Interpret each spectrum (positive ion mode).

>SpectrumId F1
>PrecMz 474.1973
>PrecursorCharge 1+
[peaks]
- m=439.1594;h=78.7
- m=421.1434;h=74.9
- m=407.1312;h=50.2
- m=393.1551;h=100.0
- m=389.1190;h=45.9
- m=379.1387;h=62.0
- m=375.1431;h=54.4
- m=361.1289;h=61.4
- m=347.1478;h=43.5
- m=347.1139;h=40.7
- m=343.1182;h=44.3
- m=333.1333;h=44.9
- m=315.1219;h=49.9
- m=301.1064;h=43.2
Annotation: Ion formula C21H32NO11+; adduct and structure open. RT 5.4 min.
Assigned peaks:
- m/z 439.1594 C21H27O10+
- m/z 393.1551 C20H25O8+
- m/z 379.1387 C19H23O8+
- m/z 375.1431 C20H23O7+
- m/z 361.1289 C19H21O7+
- m/z 347.1478 C19H23O6+
- m/z 347.1139 C18H19O7+
- m/z 343.1182 C19H19O6+
- m/z 333.1333 C18H21O6+
- m/z 315.1219 C18H19O5+

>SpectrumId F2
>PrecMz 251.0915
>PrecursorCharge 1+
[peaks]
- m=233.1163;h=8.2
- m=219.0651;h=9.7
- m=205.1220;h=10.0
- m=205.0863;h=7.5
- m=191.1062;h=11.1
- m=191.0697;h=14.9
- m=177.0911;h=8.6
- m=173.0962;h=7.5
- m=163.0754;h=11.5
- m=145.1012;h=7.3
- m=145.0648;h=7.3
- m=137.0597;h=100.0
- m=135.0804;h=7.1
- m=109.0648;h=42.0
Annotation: Ion formula C13H15O5+; adduct and structure open. RT 5.4 min.
Assigned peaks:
- m/z 219.0651 C12H11O4+
- m/z 205.0863 C12H13O3+
- m/z 191.0697 C11H11O3+
- m/z 177.0911 C11H13O2+
- m/z 173.0962 C12H13O+
- m/z 163.0754 C10H11O2+
- m/z 145.1012 C11H13+
- m/z 145.0648 C10H9O+
- m/z 137.0597 C8H9O2+
- m/z 135.0804 C9H11O+
- m/z 109.0648 C7H9O+

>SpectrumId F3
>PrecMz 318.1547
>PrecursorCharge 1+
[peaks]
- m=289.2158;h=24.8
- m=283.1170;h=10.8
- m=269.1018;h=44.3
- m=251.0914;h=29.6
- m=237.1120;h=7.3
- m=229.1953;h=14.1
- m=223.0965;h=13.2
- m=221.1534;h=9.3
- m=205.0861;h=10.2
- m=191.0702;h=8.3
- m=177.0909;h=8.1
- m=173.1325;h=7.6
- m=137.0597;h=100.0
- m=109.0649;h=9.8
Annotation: Ion C14H24NO7+, likely [M+NH4]+ of C14H20O7; structure open. RT 5.4 min.
Chance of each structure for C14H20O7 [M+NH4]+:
- COC12CC3OC(C)(C1O)C1(O2)C(C)OC(=O)CC31OC (0.13)
- other (0.87)
Assigned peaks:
- m/z 283.1170 C14H19O6+
- m/z 269.1018 C13H17O6+
- m/z 251.0914 C13H15O5+
- m/z 237.1120 C13H17O4+
- m/z 223.0965 C12H15O4+
- m/z 205.0861 C12H13O3+
- m/z 191.0702 C11H11O3+
- m/z 177.0909 C11H13O2+
- m/z 173.1325 C13H17+
- m/z 137.0597 C8H9O2+
- m/z 109.0649 C7H9O+

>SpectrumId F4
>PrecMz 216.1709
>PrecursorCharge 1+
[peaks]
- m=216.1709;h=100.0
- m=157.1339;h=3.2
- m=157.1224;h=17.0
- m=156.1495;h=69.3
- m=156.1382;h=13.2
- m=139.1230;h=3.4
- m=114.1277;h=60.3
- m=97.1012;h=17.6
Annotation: Ion formula C10H22N3O2+; adduct and structure open. Likely class: Carboxylic acids and derivatives. RT 5.4 min.
Assigned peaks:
- m/z 216.1709 C10H22N3O2+ (precursor)
- m/z 157.1339 C8H17N2O+
- m/z 157.1224 C9H17O2+
- m/z 156.1495 C8H18N3+
- m/z 156.1382 C9H18NO+
- m/z 139.1230 C8H15N2+
- m/z 114.1277 C7H16N+
- m/z 97.1012 C7H13+

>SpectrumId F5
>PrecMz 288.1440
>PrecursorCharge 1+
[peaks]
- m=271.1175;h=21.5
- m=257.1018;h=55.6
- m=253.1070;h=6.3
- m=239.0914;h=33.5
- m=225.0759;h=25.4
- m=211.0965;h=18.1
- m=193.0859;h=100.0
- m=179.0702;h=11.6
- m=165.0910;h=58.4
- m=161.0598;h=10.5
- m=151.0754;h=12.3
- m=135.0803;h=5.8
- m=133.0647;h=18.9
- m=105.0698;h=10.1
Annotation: Ion C13H22NO6+, likely [M+NH4]+ of C13H18O6; structure open. RT 5.4 min.
Assigned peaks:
- m/z 271.1175 C13H19O6+
- m/z 257.1018 C12H17O6+
- m/z 253.1070 C13H17O5+
- m/z 239.0914 C12H15O5+
- m/z 225.0759 C11H13O5+
- m/z 211.0965 C11H15O4+
- m/z 193.0859 C11H13O3+
- m/z 179.0702 C10H11O3+
- m/z 165.0910 C10H13O2+
- m/z 161.0598 C10H9O2+
- m/z 151.0754 C9H11O2+
- m/z 135.0803 C9H11O+
- m/z 133.0647 C9H9O+
- m/z 105.0698 C8H9+

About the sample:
Source given for the study: environmental samples
MS platform: Q Exactive
Preparation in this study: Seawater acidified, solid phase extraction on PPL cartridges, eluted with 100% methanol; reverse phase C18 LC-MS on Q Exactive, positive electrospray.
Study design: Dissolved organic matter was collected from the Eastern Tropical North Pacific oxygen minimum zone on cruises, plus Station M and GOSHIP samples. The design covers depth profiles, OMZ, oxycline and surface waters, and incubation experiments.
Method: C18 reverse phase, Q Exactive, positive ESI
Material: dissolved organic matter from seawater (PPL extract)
Extract: solid phase extraction (PPL), methanol
Project: Lab ETNP 2017 and 2018
Accession: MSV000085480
